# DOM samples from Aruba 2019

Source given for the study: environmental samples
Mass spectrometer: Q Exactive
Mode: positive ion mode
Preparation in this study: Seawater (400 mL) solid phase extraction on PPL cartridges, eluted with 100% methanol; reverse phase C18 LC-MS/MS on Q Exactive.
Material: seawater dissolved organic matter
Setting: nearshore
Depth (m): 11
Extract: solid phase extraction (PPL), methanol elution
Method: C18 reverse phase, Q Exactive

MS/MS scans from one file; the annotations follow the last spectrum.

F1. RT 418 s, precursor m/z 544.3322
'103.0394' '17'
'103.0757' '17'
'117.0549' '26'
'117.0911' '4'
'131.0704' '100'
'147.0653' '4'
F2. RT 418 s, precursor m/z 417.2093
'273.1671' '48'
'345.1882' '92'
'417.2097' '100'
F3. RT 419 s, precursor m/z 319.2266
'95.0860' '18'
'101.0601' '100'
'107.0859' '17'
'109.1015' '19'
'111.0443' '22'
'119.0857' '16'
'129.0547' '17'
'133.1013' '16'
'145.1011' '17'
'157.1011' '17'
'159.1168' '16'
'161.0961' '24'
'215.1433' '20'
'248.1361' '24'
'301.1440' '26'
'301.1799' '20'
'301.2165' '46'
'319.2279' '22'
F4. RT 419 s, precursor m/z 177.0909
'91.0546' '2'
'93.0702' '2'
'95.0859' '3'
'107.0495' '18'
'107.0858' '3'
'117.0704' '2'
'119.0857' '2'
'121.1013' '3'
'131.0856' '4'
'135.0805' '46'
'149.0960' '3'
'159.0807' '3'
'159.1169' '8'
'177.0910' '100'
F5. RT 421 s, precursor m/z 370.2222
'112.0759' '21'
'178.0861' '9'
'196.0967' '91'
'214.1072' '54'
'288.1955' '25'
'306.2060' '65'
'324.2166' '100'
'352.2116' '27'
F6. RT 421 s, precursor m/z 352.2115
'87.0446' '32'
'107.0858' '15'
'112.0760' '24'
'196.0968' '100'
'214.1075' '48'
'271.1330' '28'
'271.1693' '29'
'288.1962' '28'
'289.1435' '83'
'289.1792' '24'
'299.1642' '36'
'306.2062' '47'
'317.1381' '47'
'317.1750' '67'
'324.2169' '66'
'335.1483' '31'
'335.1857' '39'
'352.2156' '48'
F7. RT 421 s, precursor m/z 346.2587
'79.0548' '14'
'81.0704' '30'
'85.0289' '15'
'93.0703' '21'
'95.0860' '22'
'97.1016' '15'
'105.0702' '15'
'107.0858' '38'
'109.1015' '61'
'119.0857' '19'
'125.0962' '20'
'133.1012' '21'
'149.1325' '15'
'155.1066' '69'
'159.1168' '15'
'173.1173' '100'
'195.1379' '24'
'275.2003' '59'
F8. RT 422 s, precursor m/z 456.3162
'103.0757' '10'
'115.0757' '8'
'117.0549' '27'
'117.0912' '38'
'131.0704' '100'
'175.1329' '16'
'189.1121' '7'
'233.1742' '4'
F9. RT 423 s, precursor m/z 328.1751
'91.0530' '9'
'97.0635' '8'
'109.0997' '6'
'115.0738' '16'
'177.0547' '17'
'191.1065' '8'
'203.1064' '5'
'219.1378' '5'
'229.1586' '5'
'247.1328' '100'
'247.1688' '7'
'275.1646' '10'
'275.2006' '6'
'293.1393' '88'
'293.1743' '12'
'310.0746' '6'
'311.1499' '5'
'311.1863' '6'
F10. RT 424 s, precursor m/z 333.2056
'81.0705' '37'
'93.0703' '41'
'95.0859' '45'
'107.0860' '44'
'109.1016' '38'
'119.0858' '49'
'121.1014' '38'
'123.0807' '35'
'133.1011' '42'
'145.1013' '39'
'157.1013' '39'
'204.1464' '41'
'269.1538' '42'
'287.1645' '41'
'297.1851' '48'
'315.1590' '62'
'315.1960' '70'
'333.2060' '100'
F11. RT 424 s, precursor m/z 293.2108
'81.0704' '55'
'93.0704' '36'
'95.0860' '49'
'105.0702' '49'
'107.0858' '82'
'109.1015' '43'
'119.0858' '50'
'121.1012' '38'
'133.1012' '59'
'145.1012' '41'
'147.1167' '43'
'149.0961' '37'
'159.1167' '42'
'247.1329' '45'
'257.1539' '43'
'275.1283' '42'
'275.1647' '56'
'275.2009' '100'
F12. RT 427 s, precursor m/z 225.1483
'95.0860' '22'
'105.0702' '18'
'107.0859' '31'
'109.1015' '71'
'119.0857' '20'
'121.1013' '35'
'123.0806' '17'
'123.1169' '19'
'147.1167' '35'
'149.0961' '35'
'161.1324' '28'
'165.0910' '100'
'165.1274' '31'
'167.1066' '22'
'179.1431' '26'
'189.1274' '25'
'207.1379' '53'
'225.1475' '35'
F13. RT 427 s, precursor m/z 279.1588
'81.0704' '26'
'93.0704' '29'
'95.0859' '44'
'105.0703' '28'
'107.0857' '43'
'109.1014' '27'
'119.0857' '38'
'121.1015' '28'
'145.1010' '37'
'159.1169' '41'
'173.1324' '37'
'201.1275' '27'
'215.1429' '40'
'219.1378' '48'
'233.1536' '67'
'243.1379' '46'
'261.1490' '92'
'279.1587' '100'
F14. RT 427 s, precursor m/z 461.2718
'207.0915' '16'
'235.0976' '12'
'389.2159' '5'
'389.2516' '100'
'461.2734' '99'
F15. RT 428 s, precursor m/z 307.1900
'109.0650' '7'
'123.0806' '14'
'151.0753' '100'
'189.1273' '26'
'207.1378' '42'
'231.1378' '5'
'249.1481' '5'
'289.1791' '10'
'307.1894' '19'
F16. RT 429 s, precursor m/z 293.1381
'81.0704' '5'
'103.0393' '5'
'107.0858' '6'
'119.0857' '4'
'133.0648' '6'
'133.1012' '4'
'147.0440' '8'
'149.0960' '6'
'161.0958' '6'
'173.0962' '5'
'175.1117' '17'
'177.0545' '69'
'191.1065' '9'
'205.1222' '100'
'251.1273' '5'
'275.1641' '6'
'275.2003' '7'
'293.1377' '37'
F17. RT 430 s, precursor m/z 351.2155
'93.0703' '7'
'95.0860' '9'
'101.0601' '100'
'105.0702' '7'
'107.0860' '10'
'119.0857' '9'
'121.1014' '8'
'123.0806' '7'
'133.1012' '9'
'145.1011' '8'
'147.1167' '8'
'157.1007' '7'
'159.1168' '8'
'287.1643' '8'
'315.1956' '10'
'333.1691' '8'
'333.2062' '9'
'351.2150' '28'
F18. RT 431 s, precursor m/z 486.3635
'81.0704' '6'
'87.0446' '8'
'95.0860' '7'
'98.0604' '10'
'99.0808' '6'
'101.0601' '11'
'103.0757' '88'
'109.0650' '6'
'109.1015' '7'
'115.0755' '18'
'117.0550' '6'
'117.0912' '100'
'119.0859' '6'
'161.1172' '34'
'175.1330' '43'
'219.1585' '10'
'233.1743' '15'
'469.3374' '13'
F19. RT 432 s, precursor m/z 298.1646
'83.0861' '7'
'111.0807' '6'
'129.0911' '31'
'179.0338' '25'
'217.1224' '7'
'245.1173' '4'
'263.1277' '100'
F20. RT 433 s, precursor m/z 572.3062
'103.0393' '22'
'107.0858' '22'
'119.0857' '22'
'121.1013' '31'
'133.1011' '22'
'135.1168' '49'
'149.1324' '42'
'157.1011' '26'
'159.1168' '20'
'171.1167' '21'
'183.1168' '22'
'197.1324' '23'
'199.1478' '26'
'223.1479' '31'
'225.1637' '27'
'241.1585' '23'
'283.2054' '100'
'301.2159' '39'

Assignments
F1 (544.3322): Likely formula C24H46O12 ([M+NH4]+, ion C24H50NO12+). Estimated probability 0.96.
Fragment ions: 147.0653: C6H11O4+; 131.0704: C6H11O3+; 117.0911: C6H13O2+; 117.0549: C5H9O3+; 103.0757: C5H11O2+; 103.0394: C4H7O3+
F2 (417.2093): Likely formula C18H34O9 ([M+Na]+, ion C18H34NaO9+). Estimated probability 0.95.
Fragment ions: 417.2097: C18H34NaO9+ precursor; 345.1882: C15H30NaO7+ (loss of C3H4O2); 273.1671: C12H26NaO5+
Candidates for C18H34O9 [M+Na]+, with the chance of each: 0.15 O=C(O)CCOCCCOCCCOCCCOCCCOCCC(=O)O (in silico); 0.08 C=CCOCCOCCOCCOCCOCCOCCOCCC(=O)O; 0.77 not listed
F3 (319.2266): Ion formula C20H31O3+; adduct and structure open. Estimated probability 0.99.
Fragment ions: 319.2279: C20H31O3+ precursor; 301.2165: C20H29O2+ (loss of H2O); 215.1433: C15H19O+; 161.0961: C11H13O+; 159.1168: C12H15+; 157.1011: C12H13+; 145.1011: C11H13+; 133.1013: C10H13+; 129.0547: C6H9O3+; 119.0857: C9H11+; 111.0443: C6H7O2+; 109.1015: C8H13+; 107.0859: C8H11+; 101.0601: C5H9O2+; 95.0860: C7H11+
F4 (177.0909): Ion formula C11H13O2+; adduct and structure open. Estimated probability 1.00.
Fragment ions: 177.0910: C11H13O2+ precursor; 159.0807: C11H11O+ (loss of H2O); 149.0960: C10H13O+ (loss of CO); 135.0805: C9H11O+ (loss of C2H2O); 131.0856: C10H11+ (loss of CH2O2); 121.1013: C9H13+ (loss of C2O2); 119.0857: C9H11+ (loss of C2H2O2); 117.0704: C9H9+ (loss of C2H4O2); 107.0858: C8H11+ (loss of C3H2O2); 107.0495: C7H7O+ (loss of C4H6O); 95.0859: C7H11+ (loss of C4H2O2); 93.0702: C7H9+ (loss of C4H4O2); 91.0546: C7H7+ (loss of C4H6O2)
F5 (370.2222): Likely formula C19H31NO6 ([M+H]+, ion C19H32NO6+). Estimated probability 0.72.
Fragment ions: 352.2116: C19H30NO5+ (loss of H2O); 324.2166: C18H30NO4+ (loss of CH2O2); 306.2060: C18H28NO3+ (loss of CH2O2 + H2O); 288.1955: C18H26NO2+ (loss of CH6O4); 214.1072: C10H16NO4+; 196.0967: C10H14NO3+; 178.0861: C10H12NO2+; 112.0759: C6H10NO+
F6 (352.2115): Ion formula C19H30NO5+; adduct and structure open.
Fragment ions: 352.2156: C19H30NO5+ precursor; 335.1857: C19H27O5+ (loss of NH3); 324.2169: C18H30NO4+ (loss of CO); 317.1750: C19H25O4+ (loss of H2O + NH3); 306.2062: C18H28NO3+ (loss of CH2O2); 299.1642: C19H23O3+ (loss of 2 H2O + NH3); 289.1435: C17H21O4+ (loss of C2H9NO); 288.1962: C18H26NO2+ (loss of CH2O2 + H2O); 271.1693: C18H23O2+ (loss of CH7NO3); 271.1330: C17H19O3+ (loss of C2H11NO2); 214.1075: C10H16NO4+; 196.0968: C10H14NO3+; 107.0858: C8H11+; 87.0446: C4H7O2+
F7 (346.2587): Likely formula C18H32O5 ([M+NH4]+, ion C18H36NO5+). Likely class: Fatty Acyls. Estimated probability 0.98.
Fragment ions: 275.2003: C18H27O2+ (loss of H9NO3); 173.1173: C9H17O3+; 159.1168: C12H15+; 155.1066: C9H15O2+; 149.1325: C11H17+; 133.1012: C10H13+; 125.0962: C8H13O+; 119.0857: C9H11+; 109.1015: C8H13+; 107.0858: C8H11+; 105.0702: C8H9+; 97.1016: C7H13+; 95.0860: C7H11+; 93.0703: C7H9+; 85.0289: C4H5O2+; 81.0704: C6H9+; 79.0548: C6H7+
F8 (456.3162): Likely formula C21H42O9 ([M+NH4]+, ion C21H46NO9+). Estimated probability 0.96.
Fragment ions: 233.1742: C12H25O4+; 189.1121: C9H17O4+; 175.1329: C9H19O3+; 131.0704: C6H11O3+; 117.0912: C6H13O2+; 117.0549: C5H9O3+; 115.0757: C6H11O2+; 103.0757: C5H11O2+
Candidates for C21H42O9 [M+NH4]+, with the chance of each: 0.19 CC(O)COC(C)COC(C)COC(C)COC(C)COC(C)COC(C)C(=O)O (in silico); 0.08 CC(O)COC(C)COC(C)COC(C)COC(C)COC(C)COCCC(=O)O; 0.73 not listed
F9 (328.1751): Ion formula C16H26NO6+; adduct and structure open.
Fragment ions: 311.1499: C16H23O6+ (loss of NH3); 293.1393: C16H21O5+ (loss of H2O + NH3); 247.1328: C15H19O3+ (loss of CH7NO3); 219.1378: C14H19O2+; 203.1064: C13H15O2+; 191.1065: C12H15O2+; 177.0547: C10H9O3+
F10 (333.2056): Ion formula C20H29O4+; adduct and structure open.
Fragment ions: 333.2060: C20H29O4+ precursor; 315.1960: C20H27O3+ (loss of H2O); 297.1851: C20H25O2+ (loss of 2 H2O); 287.1645: C18H23O3+ (loss of C2H6O); 269.1538: C18H21O2+ (loss of C2H8O2); 157.1013: C12H13+; 145.1013: C11H13+; 133.1011: C10H13+; 123.0807: C8H11O+; 121.1014: C9H13+; 119.0858: C9H11+; 109.1016: C8H13+; 107.0860: C8H11+; 95.0859: C7H11+; 93.0703: C7H9+; 81.0705: C6H9+
F11 (293.2108): Likely formula C18H28O3 ([M+H]+, ion C18H29O3+). Estimated probability 0.84.
Fragment ions: 275.2009: C18H27O2+ (loss of H2O); 159.1167: C12H15+; 149.0961: C10H13O+; 147.1167: C11H15+; 145.1012: C11H13+; 133.1012: C10H13+; 121.1012: C9H13+; 119.0858: C9H11+; 109.1015: C8H13+; 107.0858: C8H11+; 105.0702: C8H9+; 95.0860: C7H11+; 93.0704: C7H9+; 81.0704: C6H9+
F12 (225.1483): Likely formula C13H20O3 ([M+H]+, ion C13H21O3+).
Fragment ions: 225.1475: C13H21O3+ precursor; 207.1379: C13H19O2+ (loss of H2O); 189.1274: C13H17O+ (loss of 2 H2O); 179.1431: C12H19O+ (loss of CH2O2); 167.1066: C10H15O2+ (loss of C3H6O); 165.1274: C11H17O+ (loss of C2H4O2); 165.0910: C10H13O2+ (loss of C3H8O); 161.1324: C12H17+ (loss of CH2O2 + H2O); 149.0961: C10H13O+ (loss of C3H8O2); 147.1167: C11H15+ (loss of C2H6O3); 123.1169: C9H15+; 123.0806: C8H11O+; 121.1013: C9H13+; 119.0857: C9H11+; 109.1015: C8H13+; 107.0859: C8H11+; 105.0702: C8H9+; 95.0860: C7H11+
F13 (279.1588): Likely formula C16H22O4 ([M+H]+, ion C16H23O4+).
Fragment ions: 279.1587: C16H23O4+ precursor; 261.1490: C16H21O3+ (loss of H2O); 243.1379: C16H19O2+ (loss of 2 H2O); 233.1536: C15H21O2+ (loss of CH2O2); 219.1378: C14H19O2+ (loss of C2H4O2); 215.1429: C15H19O+ (loss of CH2O2 + H2O); 201.1275: C14H17O+ (loss of C2H6O3); 173.1324: C13H17+; 159.1169: C12H15+; 145.1010: C11H13+; 121.1015: C9H13+; 119.0857: C9H11+; 109.1014: C8H13+; 107.0857: C8H11+; 105.0703: C8H9+; 95.0859: C7H11+; 93.0704: C7H9+; 81.0704: C6H9+
F14 (461.2718): Likely formula C21H42O9 ([M+Na]+, ion C21H42NaO9+). Likely class: Organooxygen compounds. Another ion of the same compound would help confirm this. Estimated probability 0.92.
Fragment ions: 461.2734: C21H42NaO9+ precursor; 389.2516: C18H38NaO7+ (loss of C3H4O2); 389.2159: C17H34NaO8+ (loss of C4H8O); 235.0976: C13H15O4+
F15 (307.1900): Ion formula C18H27O4+; adduct and structure open.
Fragment ions: 307.1894: C18H27O4+ precursor; 249.1481: C15H21O3+ (loss of C3H6O); 231.1378: C15H19O2+ (loss of C3H8O2); 207.1378: C13H19O2+; 189.1273: C13H17O+; 151.0753: C9H11O2+; 123.0806: C8H11O+; 109.0650: C7H9O+
F16 (293.1381): Ion formula C16H21O5+; adduct and structure open.
Fragment ions: 293.1377: C16H21O5+ precursor; 251.1273: C14H19O4+ (loss of C2H2O); 205.1222: C13H17O2+ (loss of C3H4O3); 191.1065: C12H15O2+; 177.0545: C10H9O3+; 175.1117: C12H15O+; 173.0962: C12H13O+; 161.0958: C11H13O+; 149.0960: C10H13O+; 147.0440: C9H7O2+; 133.1012: C10H13+; 133.0648: C9H9O+; 119.0857: C9H11+; 107.0858: C8H11+; 103.0393: C4H7O3+; 81.0704: C6H9+
F17 (351.2155): Ion formula C20H31O5+; adduct and structure open. Estimated probability 0.99.
Fragment ions: 351.2150: C20H31O5+ precursor; 333.2062: C20H29O4+ (loss of H2O); 315.1956: C20H27O3+ (loss of 2 H2O); 287.1643: C18H23O3+ (loss of C2H8O2); 159.1168: C12H15+; 157.1007: C12H13+; 147.1167: C11H15+; 145.1011: C11H13+; 133.1012: C10H13+; 123.0806: C8H11O+; 121.1014: C9H13+; 119.0857: C9H11+; 107.0860: C8H11+; 105.0702: C8H9+; 101.0601: C5H9O2+; 95.0860: C7H11+; 93.0703: C7H9+
F18 (486.3635): Likely formula C23H48O9 ([M+NH4]+, ion C23H52NO9+).
Fragment ions: 469.3374: C23H49O9+ (loss of NH3); 233.1743: C12H25O4+; 219.1585: C11H23O4+; 175.1330: C9H19O3+; 161.1172: C8H17O3+; 119.0859: C9H11+; 117.0912: C6H13O2+; 117.0550: C5H9O3+; 115.0755: C6H11O2+; 109.1015: C8H13+; 109.0650: C7H9O+; 103.0757: C5H11O2+; 101.0601: C5H9O2+; 99.0808: C6H11O+; 95.0860: C7H11+; 87.0446: C4H7O2+; 81.0704: C6H9+
F19 (298.1646): Likely formula C15H20O5 ([M+NH4]+, ion C15H24NO5+). Estimated probability 0.99.
Fragment ions: 263.1277: C15H19O4+ (loss of H2O + NH3); 245.1173: C15H17O3+ (loss of 2 H2O + NH3); 217.1224: C14H17O2+ (loss of CH7NO3); 129.0911: C7H13O2+; 111.0807: C7H11O+; 83.0861: C6H11+
F20 (572.3062): Likely formula C28H42O11 ([M+NH4]+, ion C28H46NO11+). Estimated probability 0.93.
Fragment ions: 301.2159: C20H29O2+; 283.2054: C20H27O+; 241.1585: C17H21O+; 225.1637: C17H21+; 223.1479: C17H19+; 199.1478: C15H19+; 197.1324: C15H17+; 183.1168: C14H15+; 171.1167: C13H15+; 159.1168: C12H15+; 157.1011: C12H13+; 149.1324: C11H17+; 135.1168: C10H15+; 133.1011: C10H13+; 121.1013: C9H13+; 119.0857: C9H11+; 107.0858: C8H11+; 103.0393: C4H7O3+
